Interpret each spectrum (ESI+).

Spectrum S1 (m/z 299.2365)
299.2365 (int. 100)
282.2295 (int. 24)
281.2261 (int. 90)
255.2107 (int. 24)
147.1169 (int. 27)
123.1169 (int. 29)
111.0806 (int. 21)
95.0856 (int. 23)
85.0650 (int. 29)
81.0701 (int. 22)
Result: Composition C21H31O+; not identified further. Likely class: Steroids and steroid derivatives. (p = 1.00). RT = 2.9 min.
Peak formulas, by exact mass: 299.2365: C21H31O+ (precursor) | 281.2261: C21H29+ | 255.2107: C19H27+ | 147.1169: C11H15+ | 123.1169: C9H15+ | 111.0806: C7H11O+ | 95.0856: C7H11+ | 85.0650: C5H9O+ | 81.0701: C6H9+

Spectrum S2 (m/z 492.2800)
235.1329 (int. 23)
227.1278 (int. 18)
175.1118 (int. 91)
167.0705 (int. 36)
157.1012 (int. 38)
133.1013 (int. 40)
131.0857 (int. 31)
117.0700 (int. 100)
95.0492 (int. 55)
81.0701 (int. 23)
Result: C23H42NO10+; most likely C23H38O10 as [M+NH4]+. No structure assigned. (p = 0.92). RT = 3.0 min.
Peak formulas, by exact mass: 235.1329: C14H19O3+ | 227.1278: C12H19O4+ | 175.1118: C12H15O+ | 167.0705: C9H11O3+ | 157.1012: C12H13+ | 133.1013: C10H13+ | 131.0857: C10H11+ | 117.0700: C9H9+ | 95.0492: C6H7O+ | 81.0701: C6H9+

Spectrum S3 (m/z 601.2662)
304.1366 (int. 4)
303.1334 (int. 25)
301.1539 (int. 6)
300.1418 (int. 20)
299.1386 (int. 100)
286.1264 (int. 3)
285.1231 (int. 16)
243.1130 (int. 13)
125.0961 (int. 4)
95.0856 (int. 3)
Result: Composition C33H37N4O7+; not identified further. Likely class: Tetrapyrroles and derivatives. (p = 0.95). RT = 3.1 min.
Peak formulas, by exact mass: 303.1334: C16H19N2O4+ | 301.1539: C17H21N2O3+ | 299.1386: C17H19N2O3+ | 285.1231: C16H17N2O3+ | 243.1130: C14H15N2O2+

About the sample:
Organism: Homo sapiens
MS platform: Q Exactive
Sample metadata: material: feces; method: C18 reverse phase, positive ESI, Q Exactive; extract: ethanol-water (9:1)
Repository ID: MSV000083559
